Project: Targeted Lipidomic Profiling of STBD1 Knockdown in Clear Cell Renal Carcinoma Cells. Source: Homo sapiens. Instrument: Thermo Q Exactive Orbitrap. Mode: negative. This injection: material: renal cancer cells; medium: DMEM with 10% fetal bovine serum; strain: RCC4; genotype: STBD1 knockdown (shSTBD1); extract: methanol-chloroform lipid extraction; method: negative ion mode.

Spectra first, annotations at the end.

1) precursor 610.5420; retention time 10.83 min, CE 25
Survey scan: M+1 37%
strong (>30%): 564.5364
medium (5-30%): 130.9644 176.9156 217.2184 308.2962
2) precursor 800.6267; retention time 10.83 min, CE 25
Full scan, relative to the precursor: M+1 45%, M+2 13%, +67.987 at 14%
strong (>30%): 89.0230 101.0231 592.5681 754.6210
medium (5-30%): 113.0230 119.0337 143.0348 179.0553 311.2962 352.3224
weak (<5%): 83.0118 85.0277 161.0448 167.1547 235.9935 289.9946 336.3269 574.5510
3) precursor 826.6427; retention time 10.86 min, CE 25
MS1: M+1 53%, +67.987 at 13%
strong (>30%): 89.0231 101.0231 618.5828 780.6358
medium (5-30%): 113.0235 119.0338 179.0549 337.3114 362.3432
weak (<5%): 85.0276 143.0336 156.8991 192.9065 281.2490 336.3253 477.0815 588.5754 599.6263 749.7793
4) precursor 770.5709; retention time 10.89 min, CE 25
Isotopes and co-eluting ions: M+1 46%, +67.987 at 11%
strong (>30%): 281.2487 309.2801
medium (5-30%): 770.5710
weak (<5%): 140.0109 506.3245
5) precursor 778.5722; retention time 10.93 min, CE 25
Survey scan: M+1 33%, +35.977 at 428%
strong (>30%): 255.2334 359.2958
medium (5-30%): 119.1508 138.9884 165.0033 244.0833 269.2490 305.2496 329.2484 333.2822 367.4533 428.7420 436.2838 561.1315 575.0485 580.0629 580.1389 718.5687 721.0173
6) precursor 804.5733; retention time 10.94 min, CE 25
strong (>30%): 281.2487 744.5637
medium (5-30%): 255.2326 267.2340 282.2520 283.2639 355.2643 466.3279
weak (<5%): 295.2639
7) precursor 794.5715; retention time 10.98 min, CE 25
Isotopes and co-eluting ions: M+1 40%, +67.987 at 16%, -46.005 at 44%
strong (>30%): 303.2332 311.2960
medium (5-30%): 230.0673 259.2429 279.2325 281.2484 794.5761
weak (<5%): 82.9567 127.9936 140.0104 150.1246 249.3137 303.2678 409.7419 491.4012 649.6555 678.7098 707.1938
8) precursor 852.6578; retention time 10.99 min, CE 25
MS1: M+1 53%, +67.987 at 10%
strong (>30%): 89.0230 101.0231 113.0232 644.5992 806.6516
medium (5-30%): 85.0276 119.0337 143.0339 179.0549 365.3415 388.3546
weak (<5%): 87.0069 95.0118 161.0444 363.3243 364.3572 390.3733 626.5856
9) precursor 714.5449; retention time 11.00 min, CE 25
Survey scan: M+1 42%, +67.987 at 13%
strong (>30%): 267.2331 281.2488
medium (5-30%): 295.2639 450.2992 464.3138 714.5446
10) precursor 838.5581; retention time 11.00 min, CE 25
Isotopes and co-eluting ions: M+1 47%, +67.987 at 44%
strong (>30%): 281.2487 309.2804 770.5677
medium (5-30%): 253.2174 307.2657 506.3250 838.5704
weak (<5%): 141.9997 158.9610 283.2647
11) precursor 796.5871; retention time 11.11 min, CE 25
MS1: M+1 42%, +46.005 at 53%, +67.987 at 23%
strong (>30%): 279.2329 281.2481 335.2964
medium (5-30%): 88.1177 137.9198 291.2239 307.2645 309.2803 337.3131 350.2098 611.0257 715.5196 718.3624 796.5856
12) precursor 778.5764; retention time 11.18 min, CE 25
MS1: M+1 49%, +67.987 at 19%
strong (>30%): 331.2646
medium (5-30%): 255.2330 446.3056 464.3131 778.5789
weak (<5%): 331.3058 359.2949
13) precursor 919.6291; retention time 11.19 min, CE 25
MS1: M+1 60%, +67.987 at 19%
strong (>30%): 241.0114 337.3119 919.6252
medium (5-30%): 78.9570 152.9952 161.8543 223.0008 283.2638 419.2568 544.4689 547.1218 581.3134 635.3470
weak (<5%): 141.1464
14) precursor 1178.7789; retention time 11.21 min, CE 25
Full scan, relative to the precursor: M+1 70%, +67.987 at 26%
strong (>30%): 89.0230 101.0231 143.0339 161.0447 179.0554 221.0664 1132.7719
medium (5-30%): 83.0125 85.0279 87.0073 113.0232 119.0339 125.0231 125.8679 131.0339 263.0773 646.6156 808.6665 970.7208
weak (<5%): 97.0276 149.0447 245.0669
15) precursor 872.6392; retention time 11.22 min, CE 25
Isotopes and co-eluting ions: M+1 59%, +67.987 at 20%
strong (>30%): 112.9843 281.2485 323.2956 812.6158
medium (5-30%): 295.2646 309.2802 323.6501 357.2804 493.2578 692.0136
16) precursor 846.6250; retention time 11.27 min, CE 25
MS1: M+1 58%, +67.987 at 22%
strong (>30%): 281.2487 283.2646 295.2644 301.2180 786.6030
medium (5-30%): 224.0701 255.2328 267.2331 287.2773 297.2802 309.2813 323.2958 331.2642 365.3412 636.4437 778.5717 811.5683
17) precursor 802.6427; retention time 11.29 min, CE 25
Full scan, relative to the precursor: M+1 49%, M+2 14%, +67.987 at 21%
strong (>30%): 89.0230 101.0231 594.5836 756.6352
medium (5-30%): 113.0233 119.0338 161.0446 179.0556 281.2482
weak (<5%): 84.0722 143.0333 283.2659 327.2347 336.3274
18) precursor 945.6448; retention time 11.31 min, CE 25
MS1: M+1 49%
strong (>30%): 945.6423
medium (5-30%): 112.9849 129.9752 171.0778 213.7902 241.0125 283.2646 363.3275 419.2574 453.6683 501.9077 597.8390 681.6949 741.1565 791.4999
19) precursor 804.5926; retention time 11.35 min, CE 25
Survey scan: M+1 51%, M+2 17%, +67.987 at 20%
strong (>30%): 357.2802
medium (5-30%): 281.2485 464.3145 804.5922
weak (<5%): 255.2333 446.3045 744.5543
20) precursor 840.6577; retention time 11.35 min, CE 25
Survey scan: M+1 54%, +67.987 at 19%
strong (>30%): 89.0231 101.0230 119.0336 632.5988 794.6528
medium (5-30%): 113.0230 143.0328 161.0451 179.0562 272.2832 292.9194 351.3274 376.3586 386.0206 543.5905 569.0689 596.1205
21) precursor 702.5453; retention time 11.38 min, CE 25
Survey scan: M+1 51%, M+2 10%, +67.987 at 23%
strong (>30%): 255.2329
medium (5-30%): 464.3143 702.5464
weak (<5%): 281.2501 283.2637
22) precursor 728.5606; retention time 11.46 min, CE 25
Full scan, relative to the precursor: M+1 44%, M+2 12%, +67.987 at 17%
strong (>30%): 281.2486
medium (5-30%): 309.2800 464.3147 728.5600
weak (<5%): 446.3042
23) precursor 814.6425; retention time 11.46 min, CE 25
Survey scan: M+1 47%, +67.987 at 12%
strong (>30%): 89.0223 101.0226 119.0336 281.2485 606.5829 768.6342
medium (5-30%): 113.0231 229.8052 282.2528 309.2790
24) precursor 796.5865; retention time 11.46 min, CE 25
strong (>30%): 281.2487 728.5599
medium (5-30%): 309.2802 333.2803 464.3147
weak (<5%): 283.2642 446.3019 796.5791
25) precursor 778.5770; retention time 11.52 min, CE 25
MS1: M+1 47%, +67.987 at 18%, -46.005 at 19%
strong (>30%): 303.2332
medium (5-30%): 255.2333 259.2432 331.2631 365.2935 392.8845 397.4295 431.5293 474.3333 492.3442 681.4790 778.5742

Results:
1 (610.5420): Ion formula C37H72NO5-; adduct and structure open. Likely class: Sphingolipids.
Fragment ions: 308.2962 = C20H38NO- | 564.5364 = C36H70NO3-
2 (800.6267): Ion formula C45H86NO10-; adduct and structure open. Confidence 0.99.
Fragment ions: 143.0348 = C6H7O4- | 161.0448 = C6H9O5- | 179.0553 = C6H11O6- | 311.2962 = C20H39O2- | 336.3269 = C22H42NO- | 352.3224 = C22H42NO2- | 592.5681 = C38H74NO3- | 754.6210 = C44H84NO8-
3 (826.6427): Ion formula C47H88NO10-; adduct and structure open. Confidence 0.97.
Fragment ions: 113.0235 = C5H5O3- | 337.3114 = C22H41O2- | 362.3432 = C24H44NO- | 618.5828 = C40H76NO3- | 780.6358 = C46H86NO8-
4 (770.5709): Head-group and chain ions give phosphatidylethanolamine: PE 18:1_20:1, C43H82NO8P, [M-H]-. Double-bond positions are not determined.
Fragment ions: 281.2487 = C18H33O2- | 309.2801 = C20H37O2- | 506.3245 = C25H49NO7P- | 770.5710 = C43H81NO8P- (precursor)
5 (778.5722): Unknown.
6 (804.5733): Ion formula C43H83NO10P-; adduct and structure open. Likely class: Glycerophospholipids. Confidence 0.99.
Fragment ions: 255.2326 = C16H31O2- | 281.2487 = C18H33O2- | 283.2639 = C18H35O2- | 295.2639 = C19H35O2- | 355.2643 = C24H35O2-
7 (794.5715): phosphatidylethanolamine; PE 20:0_20:4; C45H82NO8P; [M-H]-.
Fragment ions: 259.2429 = C19H31- | 279.2325 = C18H31O2- | 281.2484 = C18H33O2- | 303.2332 = C20H31O2- | 311.2960 = C20H39O2- | 794.5761 = C45H81NO8P- (precursor)
8 (852.6578): Ion formula C49H90NO10-; adduct and structure open. Likely class: Sphingolipids.
Fragment ions: 365.3415 = C24H45O2- | 390.3733 = C26H48NO- | 644.5992 = C42H78NO3- | 806.6516 = C48H88NO8-
9 (714.5449): C40H77NO7P-; most likely C40H78NO7P as [M-H]-. No structure assigned. Likely class: Glycerophospholipids.
Fragment ions: 267.2331 = C17H31O2- | 281.2488 = C18H33O2- | 295.2639 = C19H35O2- | 450.2992 = C22H45NO6P- | 464.3138 = C23H47NO6P- | 714.5446 = C40H77NO7P- (precursor)
10 (838.5581): Lipid PE 38:2 (C43H82NO8P, [M-H+HCOONa]-); chains and positions are not fixed. This ion alone may not settle the call. Confidence 0.91.
Fragment ions: 141.9997 = CH4NO7- | 253.2174 = C16H29O2- | 281.2487 = C18H33O2- | 309.2804 = C20H37O2- | 506.3250 = C25H49NO7P-
11 (796.5871): C45H83NO8P-; most likely C45H84NO8P as [M-H]-. No structure assigned. Likely class: Glycerophospholipids.
Fragment ions: 279.2329 = C18H31O2- | 281.2481 = C18H33O2- | 307.2645 = C20H35O2- | 309.2803 = C20H37O2- | 335.2964 = C22H39O2- | 350.2098 = C16H33NO5P- | 796.5856 = C45H83NO8P- (precursor)
12 (778.5764): Lipid PE O-40:5 (C45H82NO7P, [M-H]-); chains and positions are not fixed.
Fragment ions: 255.2330 = C16H31O2- | 331.2646 = C22H35O2- | 778.5789 = C45H81NO7P- (precursor)
13 (919.6291): Level 3: PI 18:0_22:1 | C49H93O13P | [M-H]-. Double-bond positions are not determined.
Fragment ions: 152.9952 = C3H6O5P- | 223.0008 = C6H8O7P- | 241.0114 = C6H10O8P- | 283.2638 = C18H35O2- | 337.3119 = C22H41O2- | 419.2568 = C21H40O6P- | 919.6252 = C49H92O13P- (precursor)
14 (1178.7789): Ion formula C61H112NO20-; adduct and structure open. Likely class: Sphingolipids.
Fragment ions: 149.0447 = C5H9O5- | 161.0447 = C6H9O5- | 179.0554 = C6H11O6- | 221.0664 = C8H13O7- | 245.0669 = C10H13O7- | 263.0773 = C10H15O8- | 808.6665 = C48H90NO8- | 970.7208 = C54H100NO13- | 1132.7719 = C60H110NO18-
15 (872.6392): PC 39:2, C47H90NO8P, [M+HCOO]-; phosphatidylcholine by its class-specific fragments. Sum composition; the individual chains are not resolved.
Fragment ions: 281.2485 = C18H33O2- | 295.2646 = C19H35O2- | 309.2802 = C20H37O2- | 323.2956 = C21H39O2- | 357.2804 = C24H37O2- | 493.2578 = C23H42O9P- | 812.6158 = C46H87NO8P-
16 (846.6250): PC 37:1, C45H88NO8P, [M+HCOO]-; phosphatidylcholine by its class-specific fragments.
Fragment ions: 224.0701 = C7H15NO5P- | 255.2328 = C16H31O2- | 267.2331 = C17H31O2- | 281.2487 = C18H33O2- | 283.2646 = C18H35O2- | 295.2644 = C19H35O2- | 297.2802 = C19H37O2- | 301.2180 = C20H29O2- | 323.2958 = C21H39O2- | 331.2642 = C22H35O2- | 786.6030 = C44H85NO8P-
17 (802.6427): Ion formula C45H88NO10-; adduct and structure open. Likely class: Sphingolipids.
Fragment ions: 161.0446 = C6H9O5- | 179.0556 = C6H11O6- | 281.2482 = C18H33O2- | 594.5836 = C38H76NO3- | 756.6352 = C44H86NO8-
18 (945.6448): Fragments are those of a phosphatidylinositol. Mass fits PI 18:0_24:2, C51H95O13P, as [M-H]-.
Fragment ions: 241.0125 = C6H10O8P- | 283.2646 = C18H35O2- | 363.3275 = C24H43O2- | 419.2574 = C21H40O6P- | 945.6423 = C51H94O13P- (precursor)
19 (804.5926): Ion formula C47H83NO7P-; adduct and structure open. Likely class: Glycerophospholipids.
Fragment ions: 281.2485 = C18H33O2- | 357.2802 = C24H37O2- | 446.3045 = C23H45NO5P- | 464.3145 = C23H47NO6P- | 804.5922 = C47H83NO7P- (precursor)
20 (840.6577): Ion formula C48H90NO10-; adduct and structure open.
Fragment ions: 161.0451 = C6H9O5- | 179.0562 = C6H11O6- | 351.3274 = C23H43O2- | 376.3586 = C25H46NO- | 632.5988 = C41H78NO3- | 794.6528 = C47H88NO8-
21 (702.5453): Ion formula C39H77NO7P-; adduct and structure open. Likely class: Glycerophospholipids.
Fragment ions: 255.2329 = C16H31O2- | 283.2637 = C18H35O2- | 464.3143 = C23H47NO6P- | 702.5464 = C39H77NO7P- (precursor)
22 (728.5606): Ion formula C41H79NO7P-; adduct and structure open. Likely class: Glycerophospholipids. Confidence 1.00.
Fragment ions: 281.2486 = C18H33O2- | 309.2800 = C20H37O2- | 464.3147 = C23H47NO6P- | 728.5600 = C41H79NO7P- (precursor)
23 (814.6425): Ion formula C46H88NO10-; adduct and structure open.
Fragment ions: 281.2485 = C18H33O2- | 309.2790 = C20H37O2- | 606.5829 = C39H76NO3- | 768.6342 = C45H86NO8-
24 (796.5865): C45H83NO8P-; most likely C45H84NO8P as [M-H]-. No structure assigned. Likely class: Glycerophospholipids.
Fragment ions: 281.2487 = C18H33O2- | 283.2642 = C18H35O2- | 309.2802 = C20H37O2- | 333.2803 = C22H37O2- | 464.3147 = C23H47NO6P- | 728.5599 = C41H79NO7P- | 796.5791 = C45H83NO8P- (precursor)
25 (778.5770): Ion formula C45H81NO7P-; adduct and structure open. Likely class: Glycerophospholipids. Confidence 1.00.
Fragment ions: 255.2333 = C16H31O2- | 259.2432 = C19H31- | 303.2332 = C20H31O2- | 778.5742 = C45H81NO7P- (precursor)
